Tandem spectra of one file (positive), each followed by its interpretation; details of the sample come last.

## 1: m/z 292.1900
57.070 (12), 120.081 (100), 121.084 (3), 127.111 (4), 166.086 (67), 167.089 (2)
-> Neutral formula C17H25NO3 ([M+H]+); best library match Phe-C8:0, SMILES CCCCCCCC(=O)NC(Cc1ccccc1)C(=O)O. Elutes at 5.3 min.
Peaks:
  57.070 = C4H9+ (piece *CCCC)
  120.081 = C8H10N+ phenylalanine immonium
  127.111 = C8H15O+ (piece *C(=O)CCCCCCC)
  166.086 = C9H12NO2+ (piece *NC(Cc1ccccc1)C(=O)O)

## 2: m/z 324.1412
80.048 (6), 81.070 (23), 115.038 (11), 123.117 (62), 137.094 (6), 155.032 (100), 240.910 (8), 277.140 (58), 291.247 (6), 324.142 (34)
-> C14H23NNaO6+; most likely C14H23NO6 as [M+Na]+. No structure assigned. Likely class: Fatty Acyls. Elutes at 5.5 min.
Peaks:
  81.070 = C6H9+
  115.038 = C5H7O3+
  123.117 = C9H15+
  137.094 = C7H14NaO+
  155.032 = C5H8NaO4+
  324.142 = C14H23NNaO6+ precursor

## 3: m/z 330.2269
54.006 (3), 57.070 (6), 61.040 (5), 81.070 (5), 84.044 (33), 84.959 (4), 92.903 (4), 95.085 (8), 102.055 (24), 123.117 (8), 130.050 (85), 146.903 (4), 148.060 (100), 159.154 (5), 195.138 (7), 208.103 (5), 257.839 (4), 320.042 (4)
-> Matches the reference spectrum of glutamate dodecanoic acid. Formula C17H31NO5, ion [M+H]+, structure CCCCCCCCCCCC(=O)NC(CCC(=O)O)C(=O)O. Chain isomers are possible. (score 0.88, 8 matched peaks). Elutes at 5.5 min.
Peaks:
  57.070 = C4H9+
  81.070 = C6H9+
  84.044 = C4H6NO+
  95.085 = C7H11+
  102.055 = C4H8NO2+
  123.117 = C9H15+
  130.050 = C5H8NO3+
  148.060 = C5H10NO4+

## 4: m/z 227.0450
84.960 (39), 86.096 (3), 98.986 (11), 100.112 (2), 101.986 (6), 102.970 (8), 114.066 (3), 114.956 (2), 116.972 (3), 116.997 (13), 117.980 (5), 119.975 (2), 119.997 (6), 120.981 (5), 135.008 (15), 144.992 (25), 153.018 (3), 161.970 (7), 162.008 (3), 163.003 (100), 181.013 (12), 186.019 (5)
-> Not annotated. Elutes at 5.8 min.

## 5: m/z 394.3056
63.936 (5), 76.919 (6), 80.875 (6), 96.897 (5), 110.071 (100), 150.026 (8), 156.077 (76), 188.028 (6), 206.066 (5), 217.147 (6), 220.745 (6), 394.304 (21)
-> [M+H]+ of C16:0 N-Acyl Histidine (C22H39N3O3); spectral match. CCCCCCCCCCCCCCCC(=O)NC(Cc1c[nH]cn1)C(=O)O Chain, branch and double-bond positions are not determined. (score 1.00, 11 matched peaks). Elutes at 5.9 min.
Peaks:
  110.071 = C5H8N3+
  156.077 = C6H10N3O2+
  394.304 = C22H40N3O3+ precursor

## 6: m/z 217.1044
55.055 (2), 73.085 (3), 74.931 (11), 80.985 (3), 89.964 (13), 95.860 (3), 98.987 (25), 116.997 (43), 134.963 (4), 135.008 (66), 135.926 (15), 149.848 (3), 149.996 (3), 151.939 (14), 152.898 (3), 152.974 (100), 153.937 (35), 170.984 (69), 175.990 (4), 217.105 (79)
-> No annotation. Elutes at 6.0 min.

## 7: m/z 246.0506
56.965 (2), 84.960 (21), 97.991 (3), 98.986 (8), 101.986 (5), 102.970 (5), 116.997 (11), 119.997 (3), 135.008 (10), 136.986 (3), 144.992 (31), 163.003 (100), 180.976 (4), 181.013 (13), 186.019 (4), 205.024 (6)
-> Unknown. Elutes at 6.3 min.

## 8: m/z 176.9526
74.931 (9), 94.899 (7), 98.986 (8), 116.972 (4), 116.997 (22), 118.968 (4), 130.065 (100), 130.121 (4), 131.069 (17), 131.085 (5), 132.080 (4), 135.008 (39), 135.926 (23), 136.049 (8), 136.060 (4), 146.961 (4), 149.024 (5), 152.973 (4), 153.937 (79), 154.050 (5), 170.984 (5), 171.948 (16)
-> Not annotated. Elutes at 6.6 min.

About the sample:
Source: Homo sapiens
Instrument: Q Exactive
Study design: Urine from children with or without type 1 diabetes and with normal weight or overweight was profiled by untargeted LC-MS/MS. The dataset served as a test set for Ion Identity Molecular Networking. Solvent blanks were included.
Method: C18 RP-UHPLC, positive mode, Q Exactive
Material: urine
Project: IIN - Seed Urine Data
MassIVE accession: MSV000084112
